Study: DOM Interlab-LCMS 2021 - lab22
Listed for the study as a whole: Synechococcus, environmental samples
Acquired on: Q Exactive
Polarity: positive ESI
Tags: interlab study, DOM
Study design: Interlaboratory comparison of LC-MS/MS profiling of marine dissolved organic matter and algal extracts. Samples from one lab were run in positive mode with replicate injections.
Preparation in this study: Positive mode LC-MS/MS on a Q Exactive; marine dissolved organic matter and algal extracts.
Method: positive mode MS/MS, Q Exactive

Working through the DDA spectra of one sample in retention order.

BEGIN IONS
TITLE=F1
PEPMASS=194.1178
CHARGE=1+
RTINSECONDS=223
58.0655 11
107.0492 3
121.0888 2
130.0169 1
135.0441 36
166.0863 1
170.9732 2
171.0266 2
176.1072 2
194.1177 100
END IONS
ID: Likely formula C11H16NO2 ([M]+, ion C11H16NO2+).
Fragment ions: 194.1177 C11H16NO2+ (precursor); 176.1072 C11H14NO+; 135.0441 C8H7O2+; 107.0492 C7H7O+; 58.0655 C3H8N+
Ranked candidates for C11H16NO2 [M]+: (4-carboxyphenyl)methyl-trimethylazanium, C[N+](C)(C)Cc1ccc(C(=O)O)cc1 (0.53); (3-carboxyphenyl)methyl-trimethylazanium, C[N+](C)(C)Cc1cccc(C(=O)O)c1 (0.06); none of these (0.41)

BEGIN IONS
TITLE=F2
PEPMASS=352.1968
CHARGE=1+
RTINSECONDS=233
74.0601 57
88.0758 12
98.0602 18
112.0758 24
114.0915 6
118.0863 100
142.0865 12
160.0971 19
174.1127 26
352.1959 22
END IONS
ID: Likely formula C15H29NO8 ([M+H]+, ion C15H30NO8+).
Fragment ions: 352.1959 C15H30NO8+ (precursor); 174.1127 C8H16NO3+; 160.0971 C7H14NO3+; 142.0865 C7H12NO2+; 118.0863 C5H12NO2+; 114.0915 C6H12NO+; 112.0758 C6H10NO+; 98.0602 C5H8NO+; 88.0758 C4H10NO+; 74.0601 C3H8NO+

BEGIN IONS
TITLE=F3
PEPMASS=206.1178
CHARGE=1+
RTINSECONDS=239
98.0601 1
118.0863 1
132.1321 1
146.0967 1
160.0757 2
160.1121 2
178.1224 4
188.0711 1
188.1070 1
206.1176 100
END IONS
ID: Ion formula C12H16NO2+; adduct and structure open.
Fragment ions: 206.1176 C12H16NO2+ (precursor); 188.1070 C12H14NO+; 178.1224 C11H16NO+; 160.1121 C11H14N+; 160.0757 C10H10NO+; 146.0967 C10H12N+; 118.0863 C5H12NO2+; 98.0601 C5H8NO+

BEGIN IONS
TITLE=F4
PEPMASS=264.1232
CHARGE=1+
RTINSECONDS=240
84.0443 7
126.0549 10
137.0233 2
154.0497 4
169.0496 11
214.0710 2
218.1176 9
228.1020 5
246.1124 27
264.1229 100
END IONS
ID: Ion formula C14H18NO4+; adduct and structure open.
Fragment ions: 264.1229 C14H18NO4+ (precursor); 246.1124 C14H16NO3+; 228.1020 C14H14NO2+; 218.1176 C13H16NO2+; 169.0496 C8H9O4+; 154.0497 C7H8NO3+; 137.0233 C7H5O3+; 126.0549 C6H8NO2+; 84.0443 C4H6NO+

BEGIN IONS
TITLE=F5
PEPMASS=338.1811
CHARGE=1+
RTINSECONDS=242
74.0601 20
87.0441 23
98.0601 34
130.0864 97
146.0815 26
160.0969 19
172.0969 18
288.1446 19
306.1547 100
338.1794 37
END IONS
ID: Ion formula C14H28NO8+; adduct and structure open. Likely class: Organooxygen compounds.
Fragment ions: 338.1794 C14H28NO8+ (precursor); 306.1547 C13H24NO7+; 288.1446 C13H22NO6+; 172.0969 C8H14NO3+; 160.0969 C7H14NO3+; 146.0815 C6H12NO3+; 130.0864 C6H12NO2+; 98.0601 C5H8NO+; 87.0441 C4H7O2+; 74.0601 C3H8NO+

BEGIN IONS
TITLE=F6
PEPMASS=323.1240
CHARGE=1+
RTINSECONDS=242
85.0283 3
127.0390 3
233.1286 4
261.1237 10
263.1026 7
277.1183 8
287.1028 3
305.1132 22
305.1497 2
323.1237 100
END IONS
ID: Likely formula C15H18N2O6 ([M+H]+, ion C15H19N2O6+).
Fragment ions: 323.1237 C15H19N2O6+ (precursor); 305.1132 C15H17N2O5+; 287.1028 C15H15N2O4+; 277.1183 C14H17N2O4+; 263.1026 C13H15N2O4+; 261.1237 C14H17N2O3+; 233.1286 C13H17N2O2+; 127.0390 C6H7O3+; 85.0283 C4H5O2+

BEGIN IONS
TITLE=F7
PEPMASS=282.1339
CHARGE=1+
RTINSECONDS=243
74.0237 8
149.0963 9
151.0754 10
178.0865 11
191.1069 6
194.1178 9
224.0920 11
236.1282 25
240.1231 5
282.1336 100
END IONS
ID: Likely formula C14H19NO5 ([M+H]+, ion C14H20NO5+). Likely class: Carboxylic acids and derivatives.
Fragment ions: 282.1336 C14H20NO5+ (precursor); 240.1231 C12H18NO4+; 236.1282 C13H18NO3+; 224.0920 C11H14NO4+; 194.1178 C11H16NO2+; 191.1069 C12H15O2+; 178.0865 C10H12NO2+; 151.0754 C9H11O2+; 149.0963 C10H13O+; 74.0237 C2H4NO2+
Ranked candidates for C14H19NO5 [M+H]+: CC(=O)C=CC=C(C)C1CNC(C(=O)O)C1CC(=O)O (in silico) (0.22); none of these (0.78)

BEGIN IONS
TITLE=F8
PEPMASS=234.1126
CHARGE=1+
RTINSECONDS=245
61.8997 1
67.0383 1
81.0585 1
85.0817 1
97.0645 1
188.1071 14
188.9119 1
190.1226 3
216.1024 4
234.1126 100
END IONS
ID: Ion formula C13H16NO3+; adduct and structure open.
Fragment ions: 234.1126 C13H16NO3+ (precursor); 216.1024 C13H14NO2+; 190.1226 C12H16NO+; 188.1071 C12H14NO+; 97.0645 C6H9O+

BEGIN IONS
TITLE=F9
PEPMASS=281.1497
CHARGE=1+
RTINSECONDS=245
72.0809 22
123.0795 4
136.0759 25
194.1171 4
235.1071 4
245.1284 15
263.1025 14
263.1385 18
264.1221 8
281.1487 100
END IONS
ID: Ion formula C14H21N2O4+; adduct and structure open. Likely class: Carboxylic acids and derivatives.
Fragment ions: 281.1487 C14H21N2O4+ (precursor); 264.1221 C14H18NO4+; 263.1385 C14H19N2O3+; 245.1284 C14H17N2O2+; 235.1071 C12H15N2O3+; 194.1171 C11H16NO2+; 136.0759 C8H10NO+; 72.0809 C4H10N+

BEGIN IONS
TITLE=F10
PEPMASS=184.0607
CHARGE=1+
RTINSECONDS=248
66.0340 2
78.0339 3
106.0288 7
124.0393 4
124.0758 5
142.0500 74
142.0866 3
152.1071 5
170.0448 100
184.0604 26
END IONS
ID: Likely formula C8H9NO4 ([M+H]+, ion C8H10NO4+). Likely class: Pyridines and derivatives.
Fragment ions: 184.0604 C8H10NO4+ (precursor); 170.0448 C7H8NO4+; 142.0500 C6H8NO3+; 124.0393 C6H6NO2+; 106.0288 C6H4NO+
Ranked candidates for C8H9NO4 [M+H]+: methyl 5-(dihydroxymethyl)pyridine-2-carboxylate, COC(=O)c1ccc(C(O)O)cn1 (0.16); none of these (0.84)

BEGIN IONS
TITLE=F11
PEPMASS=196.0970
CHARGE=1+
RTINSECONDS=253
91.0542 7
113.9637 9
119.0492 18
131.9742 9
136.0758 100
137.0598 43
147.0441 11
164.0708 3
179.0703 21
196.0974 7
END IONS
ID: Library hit: Tyrosine methyl ester; C10H13NO3; [M+H]+; COC(=O)C(N)Cc1ccc(O)cc1. Class: Organic acids and derivatives > Carboxylic acids and derivatives.
Fragment ions: 196.0974 C10H14NO3+ (precursor); 179.0703 C10H11O3+; 147.0441 C9H7O2+; 137.0598 C8H9O2+; 136.0758 C8H10NO+ tyrosine immonium; 119.0492 C8H7O+; 91.0542 C7H7+ benzyl/tropylium

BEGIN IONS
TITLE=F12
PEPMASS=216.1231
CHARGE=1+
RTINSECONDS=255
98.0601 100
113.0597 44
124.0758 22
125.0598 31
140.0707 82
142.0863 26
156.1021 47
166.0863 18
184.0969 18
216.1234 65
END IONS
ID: Ion formula C10H18NO4+; adduct and structure open.
Fragment ions: 216.1234 C10H18NO4+ (precursor); 184.0969 C9H14NO3+; 166.0863 C9H12NO2+; 156.1021 C8H14NO2+; 142.0863 C7H12NO2+; 140.0707 C7H10NO2+; 125.0598 C7H9O2+; 124.0758 C7H10NO+; 113.0597 C6H9O2+; 98.0601 C5H8NO+

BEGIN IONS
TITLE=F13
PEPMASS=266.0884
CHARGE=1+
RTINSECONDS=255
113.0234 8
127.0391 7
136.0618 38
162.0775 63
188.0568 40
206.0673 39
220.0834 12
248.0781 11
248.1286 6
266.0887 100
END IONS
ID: Likely formula C10H11N5O4 ([M+H]+, ion C10H12N5O4+). Likely class: Carboxylic acids and derivatives.
Fragment ions: 266.0887 C10H12N5O4+ (precursor); 248.0781 C10H10N5O3+; 220.0834 C9H10N5O2+; 206.0673 C8H8N5O2+; 188.0568 C8H6N5O+; 162.0775 C7H8N5+; 136.0618 C5H6N5+; 127.0391 C6H7O3+; 113.0234 C5H5O3+

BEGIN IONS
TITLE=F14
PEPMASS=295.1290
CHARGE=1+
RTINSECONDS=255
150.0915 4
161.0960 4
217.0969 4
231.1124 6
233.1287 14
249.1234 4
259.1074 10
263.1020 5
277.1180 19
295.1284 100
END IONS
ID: Ion formula C14H19N2O5+; adduct and structure open.
Fragment ions: 295.1284 C14H19N2O5+ (precursor); 277.1180 C14H17N2O4+; 263.1020 C13H15N2O4+; 259.1074 C14H15N2O3+; 249.1234 C13H17N2O3+; 233.1287 C13H17N2O2+; 231.1124 C13H15N2O2+; 217.0969 C12H13N2O2+; 161.0960 C11H13O+; 150.0915 C9H12NO+

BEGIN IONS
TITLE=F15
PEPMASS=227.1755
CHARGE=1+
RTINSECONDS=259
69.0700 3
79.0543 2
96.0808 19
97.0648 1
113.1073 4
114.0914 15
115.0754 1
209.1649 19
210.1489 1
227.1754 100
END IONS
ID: Ion formula C12H23N2O2+; adduct and structure open.
Fragment ions: 227.1754 C12H23N2O2+ (precursor); 209.1649 C12H21N2O+; 115.0754 C6H11O2+; 114.0914 C6H12NO+; 113.1073 C6H13N2+; 97.0648 C6H9O+; 96.0808 C6H10N+; 79.0543 C6H7+; 69.0700 C5H9+

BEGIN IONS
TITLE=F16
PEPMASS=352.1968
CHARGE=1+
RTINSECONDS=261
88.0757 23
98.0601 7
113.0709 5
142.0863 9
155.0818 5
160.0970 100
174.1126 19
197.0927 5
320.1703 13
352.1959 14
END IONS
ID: Likely formula C15H29NO8 ([M+H]+, ion C15H30NO8+). Likely class: Organooxygen compounds.
Fragment ions: 352.1959 C15H30NO8+ (precursor); 320.1703 C14H26NO7+; 174.1126 C8H16NO3+; 160.0970 C7H14NO3+; 142.0863 C7H12NO2+; 98.0601 C5H8NO+; 88.0757 C4H10NO+

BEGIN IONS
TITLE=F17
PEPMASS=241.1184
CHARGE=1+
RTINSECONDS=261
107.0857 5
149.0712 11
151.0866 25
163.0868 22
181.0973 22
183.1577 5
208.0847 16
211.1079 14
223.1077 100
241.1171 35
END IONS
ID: Likely formula C11H16N2O4 ([M+H]+, ion C11H17N2O4+). Likely class: Benzene and substituted derivatives.
Fragment ions: 241.1171 C11H17N2O4+ (precursor); 223.1077 C11H15N2O3+; 211.1079 C10H15N2O3+; 208.0847 C10H12N2O3+•; 181.0973 C9H13N2O2+; 163.0868 C9H11N2O+; 151.0866 C8H11N2O+; 149.0712 C8H9N2O+; 107.0857 C8H11+

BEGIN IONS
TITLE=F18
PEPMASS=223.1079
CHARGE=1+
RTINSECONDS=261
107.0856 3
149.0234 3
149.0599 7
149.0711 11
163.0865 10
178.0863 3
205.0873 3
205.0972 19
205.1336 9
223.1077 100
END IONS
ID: Best ion formula, uncertain: C11H15N2O3+.
Fragment ions: 223.1077 C11H15N2O3+ (precursor); 205.0972 C11H13N2O2+; 178.0863 C10H12NO2+; 163.0865 C9H11N2O+; 149.0711 C8H9N2O+; 149.0599 C9H9O2+; 149.0234 C8H5O3+; 107.0856 C8H11+

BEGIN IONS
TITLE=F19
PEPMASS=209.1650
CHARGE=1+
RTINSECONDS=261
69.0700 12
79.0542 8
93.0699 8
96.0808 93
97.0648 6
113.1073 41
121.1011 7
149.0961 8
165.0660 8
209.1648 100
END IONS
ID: Ion formula C12H21N2O+; adduct and structure open.
Fragment ions: 209.1648 C12H21N2O+ (precursor); 149.0961 C10H13O+; 121.1011 C9H13+; 113.1073 C6H13N2+; 97.0648 C6H9O+; 96.0808 C6H10N+; 93.0699 C7H9+; 79.0542 C6H7+; 69.0700 C5H9+
Ranked candidates for C12H20N2O [M+H]+: 1-(3,4,5,6-tetrahydro-2H-azepin-7-yl)azepan-2-one, O=C1CCCCCN1C1=NCCCCC1 (0.12); none of these (0.88)

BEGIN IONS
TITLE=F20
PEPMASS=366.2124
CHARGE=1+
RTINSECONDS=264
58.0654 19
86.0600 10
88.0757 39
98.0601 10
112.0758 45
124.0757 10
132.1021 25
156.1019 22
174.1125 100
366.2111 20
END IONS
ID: Likely formula C16H31NO8 ([M+H]+, ion C16H32NO8+).
Fragment ions: 366.2111 C16H32NO8+ (precursor); 174.1125 C8H16NO3+; 156.1019 C8H14NO2+; 132.1021 C6H14NO2+; 124.0757 C7H10NO+; 112.0758 C6H10NO+; 98.0601 C5H8NO+; 88.0757 C4H10NO+; 86.0600 C4H8NO+; 58.0654 C3H8N+

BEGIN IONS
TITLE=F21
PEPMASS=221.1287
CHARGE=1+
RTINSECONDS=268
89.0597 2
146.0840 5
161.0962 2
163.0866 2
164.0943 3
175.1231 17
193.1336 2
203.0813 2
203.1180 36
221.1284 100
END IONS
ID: Likely formula C12H16N2O2 ([M+H]+, ion C12H17N2O2+).
Fragment ions: 221.1284 C12H17N2O2+ (precursor); 203.1180 C12H15N2O+; 193.1336 C11H17N2O+; 175.1231 C11H15N2+; 163.0866 C9H11N2O+; 161.0962 C11H13O+; 146.0840 C9H10N2+•

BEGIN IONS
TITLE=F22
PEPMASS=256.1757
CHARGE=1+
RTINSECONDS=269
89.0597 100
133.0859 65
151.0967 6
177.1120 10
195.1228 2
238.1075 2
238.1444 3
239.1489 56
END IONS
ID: pentaethylene glycol, OCCOCCOCCOCCOCCO; C10H22O6, [M+NH4]+. No standard was run. Likely class: Organooxygen compounds.
Fragment ions: 239.1489 C10H23O6+; 177.1120 C8H17O4+ (piece *CCOCCOCCOCCO); 151.0967 C6H15O4+ (piece *OCCOCCOCCO); 133.0859 C6H13O3+ (piece *CCOCCOCCO); 89.0597 C4H9O2+ (piece *CCOCCO)
Ranked candidates for C10H22O6 [M+NH4]+: pentaethylene glycol, OCCOCCOCCOCCOCCO (0.91); none of these (0.09)

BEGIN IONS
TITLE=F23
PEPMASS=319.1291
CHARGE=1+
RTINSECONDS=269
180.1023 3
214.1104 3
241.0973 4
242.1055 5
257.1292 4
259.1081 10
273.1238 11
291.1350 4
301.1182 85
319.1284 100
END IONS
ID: Ion formula C16H19N2O5+; adduct and structure open.
Fragment ions: 319.1284 C16H19N2O5+ (precursor); 301.1182 C16H17N2O4+; 291.1350 C15H19N2O4+; 273.1238 C15H17N2O3+; 259.1081 C14H15N2O3+; 257.1292 C15H17N2O2+; 241.0973 C14H13N2O2+; 180.1023 C10H14NO2+

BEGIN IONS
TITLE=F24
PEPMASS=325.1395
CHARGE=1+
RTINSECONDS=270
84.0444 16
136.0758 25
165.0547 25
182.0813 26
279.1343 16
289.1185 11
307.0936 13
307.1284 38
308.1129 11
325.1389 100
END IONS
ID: Likely formula C15H20N2O6 ([M+H]+, ion C15H21N2O6+). Likely class: Carboxylic acids and derivatives.
Fragment ions: 325.1389 C15H21N2O6+ (precursor); 308.1129 C15H18NO6+; 307.1284 C15H19N2O5+; 289.1185 C15H17N2O4+; 279.1343 C14H19N2O4+; 182.0813 C9H12NO3+; 165.0547 C9H9O3+; 136.0758 C8H10NO+; 84.0444 C4H6NO+

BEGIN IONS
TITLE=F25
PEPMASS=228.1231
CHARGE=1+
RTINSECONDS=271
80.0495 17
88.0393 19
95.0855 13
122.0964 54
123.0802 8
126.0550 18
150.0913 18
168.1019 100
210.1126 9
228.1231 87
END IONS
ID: Likely formula C11H17NO4 ([M+H]+, ion C11H18NO4+).
Fragment ions: 228.1231 C11H18NO4+ (precursor); 210.1126 C11H16NO3+; 168.1019 C9H14NO2+; 150.0913 C9H12NO+; 126.0550 C6H8NO2+; 123.0802 C8H11O+; 122.0964 C8H12N+; 95.0855 C7H11+; 88.0393 C3H6NO2+; 80.0495 C5H6N+

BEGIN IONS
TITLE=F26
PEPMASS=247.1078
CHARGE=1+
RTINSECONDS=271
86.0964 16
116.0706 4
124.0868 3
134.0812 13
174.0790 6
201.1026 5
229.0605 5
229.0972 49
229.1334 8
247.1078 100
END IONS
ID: Ion formula C13H15N2O3+; adduct and structure open.
Fragment ions: 247.1078 C13H15N2O3+ (precursor); 229.0972 C13H13N2O2+; 201.1026 C12H13N2O+; 174.0790 C10H10N2O+•; 116.0706 C5H10NO2+

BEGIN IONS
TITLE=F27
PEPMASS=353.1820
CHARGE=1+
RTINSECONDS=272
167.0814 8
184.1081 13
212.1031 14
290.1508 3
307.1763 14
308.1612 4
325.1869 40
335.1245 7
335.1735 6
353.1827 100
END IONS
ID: Ion formula C16H25N4O5+; adduct and structure open.
Fragment ions: 353.1827 C16H25N4O5+ (precursor); 325.1869 C15H25N4O4+; 308.1612 C15H22N3O4+; 307.1763 C15H23N4O3+; 290.1508 C15H20N3O3+; 212.1031 C9H14N3O3+; 184.1081 C8H14N3O2+; 167.0814 C8H11N2O2+

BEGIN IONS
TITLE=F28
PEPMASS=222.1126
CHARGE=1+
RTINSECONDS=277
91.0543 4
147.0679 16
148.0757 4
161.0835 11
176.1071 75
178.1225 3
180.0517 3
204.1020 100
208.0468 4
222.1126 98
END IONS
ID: Likely formula C12H15NO3 ([M+H]+, ion C12H16NO3+).
Fragment ions: 222.1126 C12H16NO3+ (precursor); 204.1020 C12H14NO2+; 176.1071 C11H14NO+; 161.0835 C10H11NO+•; 148.0757 C9H10NO+; 147.0679 C9H9NO+•; 91.0543 C7H7+

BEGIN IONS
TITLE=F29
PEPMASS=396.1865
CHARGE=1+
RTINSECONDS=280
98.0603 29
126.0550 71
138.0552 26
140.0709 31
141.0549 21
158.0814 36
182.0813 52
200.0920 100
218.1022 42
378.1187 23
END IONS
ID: Likely formula C16H29NO10 ([M+H]+, ion C16H30NO10+). Likely class: Organooxygen compounds.
Fragment ions: 218.1022 C9H16NO5+; 200.0920 C9H14NO4+; 182.0813 C9H12NO3+; 158.0814 C7H12NO3+; 141.0549 C7H9O3+; 140.0709 C7H10NO2+; 138.0552 C7H8NO2+; 126.0550 C6H8NO2+; 98.0603 C5H8NO+

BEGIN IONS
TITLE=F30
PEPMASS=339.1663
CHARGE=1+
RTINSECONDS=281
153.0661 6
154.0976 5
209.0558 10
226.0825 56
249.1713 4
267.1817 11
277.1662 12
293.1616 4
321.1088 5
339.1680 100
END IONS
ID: Best ion formula, uncertain: C15H23N4O5+.
Fragment ions: 339.1680 C15H23N4O5+ (precursor); 293.1616 C14H21N4O3+; 277.1662 C14H21N4O2+; 267.1817 C13H23N4O2+; 249.1713 C13H21N4O+; 226.0825 C9H12N3O4+; 209.0558 C9H9N2O4+; 154.0976 C7H12N3O+; 153.0661 C7H9N2O2+

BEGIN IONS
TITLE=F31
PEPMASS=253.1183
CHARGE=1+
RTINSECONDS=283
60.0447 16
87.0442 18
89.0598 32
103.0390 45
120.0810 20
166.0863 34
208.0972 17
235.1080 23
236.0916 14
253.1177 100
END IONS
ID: Ion formula C12H17N2O4+; adduct and structure open.
Fragment ions: 253.1177 C12H17N2O4+ (precursor); 236.0916 C12H14NO4+; 235.1080 C12H15N2O3+; 208.0972 C11H14NO3+; 166.0863 C9H12NO2+; 120.0810 C8H10N+; 103.0390 C4H7O3+; 89.0598 C4H9O2+; 87.0442 C4H7O2+; 60.0447 C2H6NO+

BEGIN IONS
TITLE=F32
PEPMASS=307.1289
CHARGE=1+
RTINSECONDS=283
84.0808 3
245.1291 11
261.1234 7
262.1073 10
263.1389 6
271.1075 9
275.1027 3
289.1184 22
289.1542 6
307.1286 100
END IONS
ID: Ion formula C15H19N2O5+; adduct and structure open.
Fragment ions: 307.1286 C15H19N2O5+ (precursor); 289.1184 C15H17N2O4+; 275.1027 C14H15N2O4+; 271.1075 C15H15N2O3+; 263.1389 C14H19N2O3+; 262.1073 C14H16NO4+; 261.1234 C14H17N2O3+; 245.1291 C14H17N2O2+; 84.0808 C5H10N+

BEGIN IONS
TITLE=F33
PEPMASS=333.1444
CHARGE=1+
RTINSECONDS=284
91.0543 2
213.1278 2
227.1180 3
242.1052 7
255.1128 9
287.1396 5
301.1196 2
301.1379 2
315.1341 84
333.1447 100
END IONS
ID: Likely formula C17H20N2O5 ([M+H]+, ion C17H21N2O5+).
Fragment ions: 333.1447 C17H21N2O5+ (precursor); 315.1341 C17H19N2O4+; 287.1396 C16H19N2O3+; 255.1128 C15H15N2O2+

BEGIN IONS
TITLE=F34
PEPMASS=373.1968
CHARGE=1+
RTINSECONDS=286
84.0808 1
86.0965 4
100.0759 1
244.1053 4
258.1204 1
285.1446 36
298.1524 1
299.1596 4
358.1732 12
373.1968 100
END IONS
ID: Likely formula C17H28N2O7 ([M+H]+, ion C17H29N2O7+). Likely class: Carboxylic acids and derivatives.
Fragment ions: 373.1968 C17H29N2O7+ (precursor); 358.1732 C16H26N2O7+•; 299.1596 C14H23N2O5+; 285.1446 C13H21N2O5+; 244.1053 C10H16N2O5+•; 86.0965 C5H12N+

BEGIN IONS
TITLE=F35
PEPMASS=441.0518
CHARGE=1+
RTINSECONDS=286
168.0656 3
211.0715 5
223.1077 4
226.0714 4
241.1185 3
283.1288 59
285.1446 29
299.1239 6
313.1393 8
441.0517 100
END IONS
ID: Not annotated.

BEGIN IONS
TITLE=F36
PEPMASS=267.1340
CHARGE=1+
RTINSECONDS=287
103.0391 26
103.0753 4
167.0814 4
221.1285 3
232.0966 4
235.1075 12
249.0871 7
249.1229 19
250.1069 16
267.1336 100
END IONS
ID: Best ion formula, uncertain: C13H19N2O4+.
Fragment ions: 267.1336 C13H19N2O4+ (precursor); 250.1069 C13H16NO4+; 249.1229 C13H17N2O3+; 235.1075 C12H15N2O3+; 232.0966 C13H14NO3+; 221.1285 C12H17N2O2+; 167.0814 C8H11N2O2+; 103.0753 C5H11O2+; 103.0391 C4H7O3+

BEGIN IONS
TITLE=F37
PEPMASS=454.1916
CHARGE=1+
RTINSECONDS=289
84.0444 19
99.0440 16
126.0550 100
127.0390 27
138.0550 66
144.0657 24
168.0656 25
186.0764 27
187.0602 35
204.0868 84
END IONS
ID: Likely formula C18H31NO12 ([M+H]+, ion C18H32NO12+). Likely class: Organooxygen compounds.
Fragment ions: 204.0868 C8H14NO5+; 187.0602 C8H11O5+; 186.0764 C8H12NO4+; 168.0656 C8H10NO3+; 144.0657 C6H10NO3+; 138.0550 C7H8NO2+; 127.0390 C6H7O3+; 126.0550 C6H8NO2+; 99.0440 C5H7O2+; 84.0444 C4H6NO+

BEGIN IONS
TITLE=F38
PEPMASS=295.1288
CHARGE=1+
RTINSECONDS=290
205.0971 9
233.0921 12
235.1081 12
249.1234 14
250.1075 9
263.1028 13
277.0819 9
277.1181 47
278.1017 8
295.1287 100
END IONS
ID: Likely formula C14H18N2O5 ([M+H]+, ion C14H19N2O5+).
Fragment ions: 295.1287 C14H19N2O5+ (precursor); 278.1017 C14H16NO5+; 277.1181 C14H17N2O4+; 263.1028 C13H15N2O4+; 250.1075 C13H16NO4+; 249.1234 C13H17N2O3+; 235.1081 C12H15N2O3+; 233.0921 C12H13N2O3+; 205.0971 C11H13N2O2+
Ranked candidates for C14H18N2O5 [M+H]+: NC(=O)CCC(NC(Cc1ccccc1)C(=O)O)C(=O)O (0.50); Aspartame, COC(=O)C(Cc1ccccc1)NC(=O)C(N)CC(=O)O (0.20); Glutamylphenylalanine, NC(CCC(=O)NC(Cc1ccccc1)C(=O)O)C(=O)O (0.08); none of these (0.22)
